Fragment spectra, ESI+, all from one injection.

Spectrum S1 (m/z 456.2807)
strong (>30%): 196.1465 [C10H18N3O+] 197.1319 214.1559 [C10H20N3O2+] 215.1410 [C10H19N2O3+] 224.1407 [C11H18N3O2+] 242.1474 [C6H20N5O5+]
medium (5-30%): 116.0739 129.0674 [C5H9N2O2+] 132.0737 136.0776 183.1134 [C9H15N2O2+] 200.1391 [C9H18N3O2+] 201.1300 211.1127 [C15H15O+] 213.1186 221.0859 [C15H11NO+•] 227.1335 229.1162 [C5H17N4O6+]
Which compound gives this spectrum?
Ion C21H38N5O6+, likely [M+H]+ of C21H37N5O6; structure open. tR 2.8 min.
Chance of each structure for C21H37N5O6 [M+H]+: Gln-Leu-Val-Pro, CC(C)CC(NC(=O)C(N)CCC(N)=O)C(=O)NC(C(=O)N1CCCC1C(=O)O)C(C)C 0.22; CCC(C)C(NC(=O)C(N)CCC(N)=O)C(=O)NC(C(=O)N1CCCC1C(=O)O)C(C)C (in silico) 0.06; none of these 0.72

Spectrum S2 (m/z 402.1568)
strong (>30%): 131.0893 [C7H15S+] 159.0849 [C8H15OS+] 171.1190 175.0787 [C8H15O2S+] 199.1130 [C14H15O+] 201.1285 [C14H17O+] 203.0720 [C12H11O3+] 217.1236 [C14H17O2+] 221.0835 [C12H13O4+] 227.1058 245.1153 260.0732 [C11H16O5S+•] 302.1208 [C17H20NO2S+] 320.1297 338.1396 348.1248 [C15H24O7S+•] 366.1364 [C18H24NO5S+] 384.1476 [C18H26NO6S+]
Which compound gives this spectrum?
Ion C18H28NO7S+, likely [M+H]+ of C18H27NO7S; structure open. tR 3.0 min.

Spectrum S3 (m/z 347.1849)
strong (>30%): 225.1288 [C16H17O+] 283.1695 [C19H23O2+]
medium (5-30%): 114.1319 120.0848 143.0955 183.0817 [C13H11O+] 185.1006 189.0924 [C12H13O2+] 196.0863 201.0917 [C13H13O2+] 203.1087 [C13H15O2+] 207.1235 [C9H19O5+] 226.1351 265.1568 284.1726 311.1641 [C20H23O3+] 329.1736 330.1814
What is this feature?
Ion C20H27O5+, likely [M+H]+ of C20H26O5; structure open. tR 3.5 min.

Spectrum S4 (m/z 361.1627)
strong (>30%): 251.1443 [C18H19O+] 297.1484 [C19H21O3+]
medium (5-30%): 177.0623 177.0915 [C11H13O2+] 185.0984 203.0736 209.0992 209.1294 217.0871 [C13H13O3+] 223.1109 223.1505 [C17H19+] 224.1209 [C16H16O+•] 230.0946 233.1343 [C18H17+] 252.1492 279.1390 [C19H19O2+] 298.1496 343.1519
Best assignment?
Ion C20H25O6+, likely [M+H]+ of C20H24O6; structure open. tR 3.5 min.

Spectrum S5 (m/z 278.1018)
strong (>30%): 165.0206 166.0524 178.0511 [C9H8NO3+] 222.0419 [C10H8NO5+]
medium (5-30%): 123.0498 149.0262 151.0435 160.0413 164.0358 [C8H6NO3+] 177.0418 179.0559 190.0511 [C10H8NO3+] 192.0665 [C10H10NO3+] 194.0497 204.0259 223.0450 232.0983 [C13H14NO3+] 275.0779
Identity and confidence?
Ion formula C14H16NO5+; adduct and structure open. tR 3.7 min.

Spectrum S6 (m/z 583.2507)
strong (>30%): 303.1195 [C24H15+]
medium (5-30%): 213.1238 234.1158 304.1240
weak (<5%): 232.0996 262.1088 305.1319 321.1318
Best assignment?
Ion formula C30H40NaO10+; adduct and structure open. tR 4.0 min.

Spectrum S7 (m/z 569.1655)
strong (>30%): 331.0815 [C17H15O7+]
medium (5-30%): 104.1139 147.0511 165.1030 184.0725 189.1596 261.1807 316.0591 325.1755 331.1984 332.0810 333.0843 365.2099 389.2308
weak (<5%): 125.0675 279.0861 [C14H15O6+] 279.1469 287.1136 [C13H19O7+]
Best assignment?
Ion formula C29H29O12+; adduct and structure open. tR 4.8 min.

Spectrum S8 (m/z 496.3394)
strong (>30%): 184.0750 [C5H15NO4P+]
medium (5-30%): 104.1122 185.0775 236.1493 496.3385 [C24H51NO7P+ (precursor)]
weak (<5%): 125.0046 258.1107 313.2740 478.3275
What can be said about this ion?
Ion formula C24H51NO7P+; adduct and structure open. tR 6.0 min.

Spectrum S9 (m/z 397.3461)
strong (>30%): 157.1041 159.1203 169.1044 171.1185 [C13H15+] 183.1174 [C14H15+] 185.1323 [C14H17+] 197.1323 [C15H17+] 199.1485 [C15H19+] 201.1621 211.1500 [C16H19+] 213.1634 225.1638 [C17H21+] 229.1606 [C16H21O+] 239.1794 [C18H23+] 253.1953 [C19H25+] 379.3344 397.3506 [C28H45O+ (precursor)]
medium (5-30%): 173.1323 [C13H17+]
What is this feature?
Ion formula C28H45O+; adduct and structure open. tR 8.3 min.

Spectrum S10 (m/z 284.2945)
strong (>30%): 284.2947 [C18H38NO+ (precursor)]
medium (5-30%): 266.2856 [C18H36N+]
weak (<5%): 95.0847 95.0975 97.1065 98.1037 99.1027 108.0976 109.1065 110.1114 121.1069 200.0953 210.2154 238.2551 [C16H32N+] 241.2378 252.2633 267.2919 282.2746
Best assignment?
Ion C18H38NO+, likely [M+H]+ of C18H37NO; structure open. tR 8.5 min.

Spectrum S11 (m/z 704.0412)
strong (>30%): 602.0221 644.0093 [C16H17ClF2N3O20+]
medium (5-30%): 250.9429 413.9867 455.0083 582.0071 591.8486 603.0300 618.3345 645.0105 677.9887 685.9772
weak (<5%): 433.8714 [C2ClF3NO19+] 622.0251 631.9844 681.0198 695.9860
Identity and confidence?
Ion C19H22ClF3N3O20+; neutral C19H21ClF3N3O20, RDBE 9; structure open. tR 13.3 min.

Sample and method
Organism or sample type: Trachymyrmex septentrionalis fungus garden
Mass spectrometer: maXis
Study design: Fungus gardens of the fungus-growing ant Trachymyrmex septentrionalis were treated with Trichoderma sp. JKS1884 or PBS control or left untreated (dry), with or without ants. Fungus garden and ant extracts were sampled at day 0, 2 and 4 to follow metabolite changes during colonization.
Sample: extract: dichloromethane:methanol 2:1; material: fungus garden; treatment: Trichoderma sp. JKS1884; time: day 2
Data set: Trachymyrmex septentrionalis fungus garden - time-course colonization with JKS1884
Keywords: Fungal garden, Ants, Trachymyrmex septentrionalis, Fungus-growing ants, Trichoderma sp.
